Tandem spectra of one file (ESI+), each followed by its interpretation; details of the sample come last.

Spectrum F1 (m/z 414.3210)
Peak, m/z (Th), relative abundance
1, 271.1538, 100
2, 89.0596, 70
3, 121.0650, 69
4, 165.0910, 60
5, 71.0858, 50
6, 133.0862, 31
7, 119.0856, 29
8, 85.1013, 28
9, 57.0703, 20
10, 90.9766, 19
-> Composition C23H44NO5+; not identified further. Retention time: 5.9 min.
Annotated peaks: 57.0703 C4H9+; 71.0858 C5H11+; 85.1013 C6H13+; 119.0856 C9H11+; 121.0650 C8H9O+; 165.0910 C10H13O2+; 271.1538 C14H23O5+ (loss of C9H21N)

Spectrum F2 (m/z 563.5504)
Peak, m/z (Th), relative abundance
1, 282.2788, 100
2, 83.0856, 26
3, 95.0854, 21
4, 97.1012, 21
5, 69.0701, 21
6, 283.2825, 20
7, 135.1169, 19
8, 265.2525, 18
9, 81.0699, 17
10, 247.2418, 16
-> Composition C36H71N2O2+; not identified further. Likely class: Fatty Acyls. Retention time: 6.6 min.
Annotated peaks: 69.0701 C5H9+; 81.0699 C6H9+; 83.0856 C6H11+; 95.0854 C7H11+; 97.1012 C7H13+; 135.1169 C10H15+; 247.2418 C18H31+; 265.2525 C18H33O+; 282.2788 C18H36NO+

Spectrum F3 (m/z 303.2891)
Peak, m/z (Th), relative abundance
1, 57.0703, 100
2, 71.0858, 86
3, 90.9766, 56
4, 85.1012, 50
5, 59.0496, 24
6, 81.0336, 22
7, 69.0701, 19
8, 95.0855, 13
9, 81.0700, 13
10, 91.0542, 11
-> C18H39O3+; most likely C18H38O3 as [M+H]+. No structure assigned. Retention time: 6.8 min.
Annotated peaks: 57.0703 C4H9+; 59.0496 C3H7O+; 69.0701 C5H9+; 71.0858 C5H11+; 81.0700 C6H9+; 85.1012 C6H13+; 95.0855 C7H11+

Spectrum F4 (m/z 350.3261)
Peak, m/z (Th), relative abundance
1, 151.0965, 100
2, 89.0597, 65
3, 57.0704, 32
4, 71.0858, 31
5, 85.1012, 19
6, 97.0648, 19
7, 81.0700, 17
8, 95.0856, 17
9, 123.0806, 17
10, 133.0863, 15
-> C19H44NO4+; most likely C19H40O4 as [M+NH4]+. No structure assigned. Likely class: Organooxygen compounds. Retention time: 7.0 min.
Possible structures for C19H40O4 [M+NH4]+ (probability): 2-[2-(2-tridecoxyethoxy)ethoxy]ethanol, CCCCCCCCCCCCCOCCOCCOCCO 44%; 2-[2-[2-(11-methyldodecoxy)ethoxy]ethoxy]ethanol, CC(C)CCCCCCCCCCOCCOCCOCCO 4%; other 52%
Annotated peaks: 57.0704 C4H9+; 71.0858 C5H11+; 81.0700 C6H9+; 85.1012 C6H13+; 95.0856 C7H11+; 97.0648 C6H9O+; 123.0806 C8H11O+; 151.0965 C6H15O4+ (loss of C13H29N)

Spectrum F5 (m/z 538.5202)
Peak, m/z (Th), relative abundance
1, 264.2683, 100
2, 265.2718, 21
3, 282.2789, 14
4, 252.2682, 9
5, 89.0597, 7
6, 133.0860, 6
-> Fragments are those of a ceramide. Mass fits Cer 18:1;O2/16:0, C34H67NO3, as [M+H]+. Retention time: 7.1 min.
Annotated peaks: 252.2682 C17H34N+; 264.2683 C18H34N+; 282.2789 C18H36NO+

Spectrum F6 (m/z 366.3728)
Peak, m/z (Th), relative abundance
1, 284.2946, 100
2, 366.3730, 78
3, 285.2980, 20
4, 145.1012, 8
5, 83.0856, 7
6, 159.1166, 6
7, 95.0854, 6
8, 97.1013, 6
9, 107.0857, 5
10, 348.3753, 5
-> C24H48NO+; most likely C24H47NO as [M+H]+. No structure assigned. Retention time: 7.8 min.
Possible structures for C24H47NO [M+H]+ (probability): N-cyclohexyloctadecanamide, CCCCCCCCCCCCCCCCCC(=O)NC1CCCCC1 47%; other 53%
Annotated peaks: 83.0856 C6H11+; 95.0854 C7H11+; 97.1013 C7H13+; 107.0857 C8H11+; 284.2946 C18H38NO+ (loss of C6H10); 366.3730 precursor

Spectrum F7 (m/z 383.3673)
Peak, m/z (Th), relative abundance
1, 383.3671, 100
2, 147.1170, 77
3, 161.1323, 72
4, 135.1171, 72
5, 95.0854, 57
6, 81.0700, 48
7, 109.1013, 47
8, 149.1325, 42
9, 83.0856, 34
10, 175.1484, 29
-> Composition C28H47+; not identified further. Likely class: Steroids and steroid derivatives. Retention time: 8.0 min.
Possible structures (probability): Campesterol, CC(C)C(C)CCC(C)C1CCC2C3CC=C4CC(O)CCC4(C)C3CCC12C as [M+H-H2O]+ 26%; 6alpha-hydroxycampestanol, CC(C)C(C)CCC(C)C1CCC2C3CC(O)C4CC(O)CCC4(C)C3CCC12C as [M+H-2H2O]+ 4%; other 70%
Annotated peaks: 81.0700 C6H9+; 83.0856 C6H11+; 95.0854 C7H11+; 109.1013 C8H13+; 135.1171 C10H15+; 147.1170 C11H15+; 149.1325 C11H17+; 161.1323 C12H17+; 175.1484 C13H19+; 383.3671 precursor

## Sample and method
Species: Homo sapiens
Instrument: Q Exactive
Preparation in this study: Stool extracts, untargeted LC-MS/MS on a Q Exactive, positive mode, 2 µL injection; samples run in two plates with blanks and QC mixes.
Clinical group: schizophrenia
Material: stool
Method: positive mode, Q Exactive
Dataset: Schizophrenia and aging study
Tags: Metabolomics, Stool, LC/MS
